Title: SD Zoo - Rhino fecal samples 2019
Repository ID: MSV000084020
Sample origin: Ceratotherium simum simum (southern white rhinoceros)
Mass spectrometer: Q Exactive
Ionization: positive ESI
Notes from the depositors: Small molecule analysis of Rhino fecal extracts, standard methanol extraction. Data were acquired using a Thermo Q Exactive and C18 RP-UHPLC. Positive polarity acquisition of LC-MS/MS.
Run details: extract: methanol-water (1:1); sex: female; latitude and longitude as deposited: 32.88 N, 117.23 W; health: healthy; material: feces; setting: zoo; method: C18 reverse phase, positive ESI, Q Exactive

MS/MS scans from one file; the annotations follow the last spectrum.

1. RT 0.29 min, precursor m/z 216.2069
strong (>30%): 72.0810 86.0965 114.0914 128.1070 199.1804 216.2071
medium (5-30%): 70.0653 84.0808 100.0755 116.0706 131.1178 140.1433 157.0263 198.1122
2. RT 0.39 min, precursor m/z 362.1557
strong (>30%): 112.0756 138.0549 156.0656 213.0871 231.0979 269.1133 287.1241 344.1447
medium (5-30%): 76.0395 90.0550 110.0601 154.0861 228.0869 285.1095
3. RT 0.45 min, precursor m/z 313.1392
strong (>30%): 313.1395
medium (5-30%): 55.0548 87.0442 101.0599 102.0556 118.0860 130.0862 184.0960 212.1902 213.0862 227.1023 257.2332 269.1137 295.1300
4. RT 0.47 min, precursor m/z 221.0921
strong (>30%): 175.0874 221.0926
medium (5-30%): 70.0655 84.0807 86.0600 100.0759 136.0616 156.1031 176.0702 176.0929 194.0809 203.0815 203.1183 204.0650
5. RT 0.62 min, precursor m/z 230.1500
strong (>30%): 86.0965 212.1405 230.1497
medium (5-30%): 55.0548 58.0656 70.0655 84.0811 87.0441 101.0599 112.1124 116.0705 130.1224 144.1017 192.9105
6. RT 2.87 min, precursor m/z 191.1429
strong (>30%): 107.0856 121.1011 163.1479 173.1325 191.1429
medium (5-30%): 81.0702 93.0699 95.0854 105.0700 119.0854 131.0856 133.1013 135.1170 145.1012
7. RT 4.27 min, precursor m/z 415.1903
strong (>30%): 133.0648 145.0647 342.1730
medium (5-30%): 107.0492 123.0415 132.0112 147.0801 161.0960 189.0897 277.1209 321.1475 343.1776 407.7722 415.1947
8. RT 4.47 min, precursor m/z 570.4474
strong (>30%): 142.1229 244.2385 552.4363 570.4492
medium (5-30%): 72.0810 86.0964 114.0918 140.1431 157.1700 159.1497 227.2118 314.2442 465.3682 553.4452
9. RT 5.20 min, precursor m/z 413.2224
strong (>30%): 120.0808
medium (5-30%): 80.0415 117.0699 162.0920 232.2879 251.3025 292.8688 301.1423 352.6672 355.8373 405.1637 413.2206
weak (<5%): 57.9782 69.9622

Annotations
1 (216.2069): Likely formula C11H25N3O ([M+H]+, ion C11H26N3O+). Likely class: Carboximidic acids and derivatives.
Chance of each structure for C11H25N3O [M+H]+: CC(=O)NCCCCNCCCCCN (in silico): 0.11; CC(=O)NCCCCCNCCCCN (in silico): 0.05; something else: 0.84
Fragment ions: 70.0653: C4H8N+; 72.0810: C4H10N+; 84.0808: C5H10N+; 86.0965: C5H12N+; 100.0755: C5H10NO+; 114.0914: C6H12NO+; 128.1070: C7H14NO+; 131.1178: C6H15N2O+; 140.1433: C9H18N+; 199.1804: C11H23N2O+; 216.2071: C11H26N3O+ precursor
2 (362.1557): Likely formula C14H23N3O8 ([M+H]+, ion C14H24N3O8+). Likely class: Carboxylic acids and derivatives. (p = 0.97).
Fragment ions: 76.0395: C2H6NO2+; 90.0550: C3H8NO2+; 110.0601: C6H8NO+; 112.0756: C6H10NO+; 138.0549: C7H8NO2+; 154.0861: C8H12NO2+; 156.0656: C7H10NO3+; 213.0871: C9H13N2O4+; 228.0869: C10H14NO5+; 231.0979: C9H15N2O5+; 269.1133: C12H17N2O5+; 287.1241: C12H19N2O6+; 344.1447: C14H22N3O7+
3 (313.1392): Composition C14H21N2O6+; not identified further. (p = 0.90).
Fragment ions: 55.0548: C4H7+; 87.0442: C4H7O2+; 101.0599: C5H9O2+; 102.0556: C4H8NO2+; 118.0860: C5H12NO2+; 130.0862: C6H12NO2+; 184.0960: C9H14NO3+; 213.0862: C9H13N2O4+; 227.1023: C10H15N2O4+; 269.1137: C12H17N2O5+; 313.1395: C14H21N2O6+ precursor
4 (221.0921): Composition C11H13N2O3+; not identified further. (p = 1.00).
Chance of each structure for C11H12N2O3 [M+H]+: 5-hydroxy-l-tryptophan, NC(Cc1c[nH]c2ccc(O)cc12)C(=O)O: 0.26; 2-hydroxy-tryptophan, NC(Cc1c(O)[nH]c2ccccc12)C(=O)O: 0.03; something else: 0.71
Fragment ions: 70.0655: C4H8N+; 84.0807: C5H10N+; 86.0600: C4H8NO+; 100.0759: C5H10NO+; 175.0874: C10H11N2O+; 176.0702: C10H10NO2+; 194.0809: C10H12NO3+; 203.0815: C11H11N2O2+; 204.0650: C11H10NO3+; 221.0926: C11H13N2O3+ precursor
5 (230.1500): Composition C10H20N3O3+; not identified further. Likely class: Carboxylic acids and derivatives.
Fragment ions: 55.0548: C4H7+; 58.0656: C3H8N+; 70.0655: C4H8N+; 84.0811: C5H10N+; 86.0965: C5H12N+; 87.0441: C4H7O2+; 101.0599: C5H9O2+; 112.1124: C7H14N+; 116.0705: C5H10NO2+; 130.1224: C7H16NO+; 144.1017: C7H14NO2+; 230.1497: C10H20N3O3+ precursor
6 (191.1429): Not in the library, but it fragments like b-Caryophyllene oxide (C=C1CCC2OC2(C)CCC2C1CC2(C)C) offset by -30.0470 = -C2H6. Likely C13H18O, observed as [M+H]+. The formula is firmer than the structure.
Fragment ions: 81.0702: C6H9+; 93.0699: C7H9+; 95.0854: C7H11+; 105.0700: C8H9+; 107.0856: C8H11+; 119.0854: C9H11+; 121.1011: C9H13+; 131.0856: C10H11+; 133.1013: C10H13+; 135.1170: C10H15+; 145.1012: C11H13+; 163.1479: C12H19+; 173.1325: C13H17+; 191.1429: C13H19O+ precursor
7 (415.1903): Composition C27H27O4+; not identified further. This ion alone may not settle the call. (p = 0.91).
Fragment ions: 107.0492: C7H7O+; 133.0648: C9H9O+; 145.0647: C10H9O+; 147.0801: C10H11O+; 161.0960: C11H13O+; 415.1947: C27H27O4+ precursor
8 (570.4474): Likely formula C31H59N3O6 ([M+H]+, ion C31H60N3O6+). Likely class: Fatty Acyls.
Fragment ions: 72.0810: C4H10N+; 86.0964: C5H12N+; 114.0918: C6H12NO+; 140.1431: C9H18N+; 142.1229: C8H16NO+; 157.1700: C9H21N2+; 159.1497: C8H19N2O+; 227.2118: C13H27N2O+; 244.2385: C13H30N3O+; 314.2442: C16H32N3O3+; 465.3682: C27H49N2O4+; 552.4363: C31H58N3O5+; 553.4452: C31H59N3O5+•; 570.4492: C31H60N3O6+ precursor
9 (413.2224): Composition C27H29N2O2+; not identified further. This ion alone may not settle the call. (p = 0.94).
Fragment ions: 117.0699: C9H9+; 120.0808: C8H10N+; 162.0920: C10H12NO+; 413.2206: C27H29N2O2+ precursor
